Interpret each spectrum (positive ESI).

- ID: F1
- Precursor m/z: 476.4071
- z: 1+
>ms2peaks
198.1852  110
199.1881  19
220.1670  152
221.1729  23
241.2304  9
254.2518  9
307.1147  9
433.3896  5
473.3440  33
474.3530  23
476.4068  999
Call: Ion C28H55NNaO3+, likely [M+Na]+ of C28H55NO3; structure open. Class: Fatty Acyls. Another ion of the same compound would help confirm this. Confidence 0.92. Eluted at 414 s.

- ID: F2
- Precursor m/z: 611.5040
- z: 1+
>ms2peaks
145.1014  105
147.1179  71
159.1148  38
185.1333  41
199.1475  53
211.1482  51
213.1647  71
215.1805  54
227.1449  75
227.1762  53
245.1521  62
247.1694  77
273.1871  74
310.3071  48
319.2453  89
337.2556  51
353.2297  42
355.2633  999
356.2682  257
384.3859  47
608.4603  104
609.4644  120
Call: Ion formula C40H67O4+; adduct and structure open. Class: Steroids and steroid derivatives. Confidence 0.98. Eluted at 416 s.

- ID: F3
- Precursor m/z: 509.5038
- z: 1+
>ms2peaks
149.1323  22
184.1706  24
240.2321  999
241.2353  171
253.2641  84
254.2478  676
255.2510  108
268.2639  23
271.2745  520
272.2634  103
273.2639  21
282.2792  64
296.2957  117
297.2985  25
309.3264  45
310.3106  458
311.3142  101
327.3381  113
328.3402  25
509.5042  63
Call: Ion C32H65N2O2+, likely [M+H]+ of C32H64N2O2; structure open. Class: Fatty Acyls. Confidence 0.94. Eluted at 424 s.

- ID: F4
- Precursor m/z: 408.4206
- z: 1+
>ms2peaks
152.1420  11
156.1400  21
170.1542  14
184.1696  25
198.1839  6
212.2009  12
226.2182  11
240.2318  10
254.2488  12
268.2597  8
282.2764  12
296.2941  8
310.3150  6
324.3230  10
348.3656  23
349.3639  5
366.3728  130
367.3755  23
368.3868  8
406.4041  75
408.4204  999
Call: Ion C27H54NO+, likely [M+H]+ of C27H53NO; structure open. Confidence 0.96. Eluted at 431 s.

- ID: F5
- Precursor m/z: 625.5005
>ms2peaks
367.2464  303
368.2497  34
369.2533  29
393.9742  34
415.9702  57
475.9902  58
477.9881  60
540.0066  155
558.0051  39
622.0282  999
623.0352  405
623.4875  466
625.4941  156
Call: Unassigned. Eluted at 441 s.

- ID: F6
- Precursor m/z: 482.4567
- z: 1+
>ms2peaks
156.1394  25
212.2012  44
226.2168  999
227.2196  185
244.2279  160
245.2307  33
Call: Ion formula C30H60NO3+; adduct and structure open. Class: Fatty Acyls. Confidence 1.00. Eluted at 448 s.

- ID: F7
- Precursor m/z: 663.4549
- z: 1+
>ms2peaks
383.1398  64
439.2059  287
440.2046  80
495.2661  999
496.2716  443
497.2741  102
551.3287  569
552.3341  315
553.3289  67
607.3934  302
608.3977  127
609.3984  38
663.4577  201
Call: C42H63O4P, seen as [M+H]+. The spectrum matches Tris(2,4-di-tert-butylphenyl)phosphate, CC(C)(C)c1ccc(OP(=O)(Oc2ccc(C(C)(C)C)cc2C(C)(C)C)Oc2ccc(C(C)(C)C)cc2C(C)(C)C)c(C(C)(C)C)c1 (MSI level 2). (Organic phosphoric acids and derivatives). Eluted at 454 s.

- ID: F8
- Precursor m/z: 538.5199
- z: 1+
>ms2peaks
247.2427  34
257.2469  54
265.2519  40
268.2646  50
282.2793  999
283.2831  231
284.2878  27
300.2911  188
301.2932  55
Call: Ion C34H68NO3+, likely [M+H]+ of C34H67NO3; structure open. Class: Fatty Acyls. Confidence 0.92. Eluted at 477 s.
Structure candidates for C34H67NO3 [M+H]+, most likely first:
- 2-(hexadecanoylamino)ethyl hexadecanoate, CCCCCCCCCCCCCCCC(=O)NCCOC(=O)CCCCCCCCCCCCCCC, p=0.28
- N-hexadecanoyl-N-(2-hydroxyethyl)hexadecanamide, CCCCCCCCCCCCCCCC(=O)N(CCO)C(=O)CCCCCCCCCCCCCCC, p=0.18
- 2-(2-heptylnonanoylamino)ethyl 2-hexyldecanoate, CCCCCCCCC(CCCCCC)C(=O)OCCNC(=O)C(CCCCCCC)CCCCCCC, p=0.04
- none of these, p=0.50

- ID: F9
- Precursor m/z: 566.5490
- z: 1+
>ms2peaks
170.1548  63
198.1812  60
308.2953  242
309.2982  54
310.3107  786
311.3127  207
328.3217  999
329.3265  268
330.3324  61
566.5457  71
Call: Ion formula C36H72NO3+; adduct and structure open. Confidence 0.99. Eluted at 493 s.
Structure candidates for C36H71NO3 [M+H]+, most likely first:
- N-hexadecanoyl-N-(2-hydroxyethyl)octadecanamide, CCCCCCCCCCCCCCCCCC(=O)N(CCO)C(=O)CCCCCCCCCCCCCCC, p=0.12
- none of these, p=0.88

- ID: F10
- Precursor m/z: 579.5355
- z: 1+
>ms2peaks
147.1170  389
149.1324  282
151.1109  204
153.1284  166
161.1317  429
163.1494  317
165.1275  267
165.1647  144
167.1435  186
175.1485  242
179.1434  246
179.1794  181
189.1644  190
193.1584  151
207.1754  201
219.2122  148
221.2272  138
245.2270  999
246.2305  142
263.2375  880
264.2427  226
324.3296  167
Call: Ion formula C37H71O4+; adduct and structure open. Class: Fatty Acyls. Confidence 0.98. Eluted at 568 s.

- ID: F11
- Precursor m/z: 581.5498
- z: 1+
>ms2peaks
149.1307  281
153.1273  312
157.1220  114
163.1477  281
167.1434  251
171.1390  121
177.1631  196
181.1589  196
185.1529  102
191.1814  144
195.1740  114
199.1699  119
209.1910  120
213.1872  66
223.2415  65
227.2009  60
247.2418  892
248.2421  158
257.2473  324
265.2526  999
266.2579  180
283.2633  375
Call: Ion formula C37H73O4+; adduct and structure open. Class: Fatty Acyls. Confidence 1.00. Eluted at 597 s.

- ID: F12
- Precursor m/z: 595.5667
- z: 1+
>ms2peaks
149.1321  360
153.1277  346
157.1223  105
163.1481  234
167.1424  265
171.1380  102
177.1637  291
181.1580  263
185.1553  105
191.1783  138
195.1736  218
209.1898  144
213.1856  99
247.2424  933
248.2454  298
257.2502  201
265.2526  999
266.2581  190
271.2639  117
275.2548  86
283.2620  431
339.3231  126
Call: [M+H]+ of C38H74O4; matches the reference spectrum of CCCCCCCCCCCCCCCCCCCC(OC(=O)CCCCCCCCCCCCCCCC)C(=O)O. Branching and double-bond position are not determined by this spectrum. Eluted at 655 s.

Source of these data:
Acquired on: maXis
Sample: method: LC-MS/MS, maXis Q-ToF, positive mode; material: synthetic acyl ester mixture with fatty acid C16:0; run type: standard
Dataset: Synthetic mixtures of acyl esters
Accession: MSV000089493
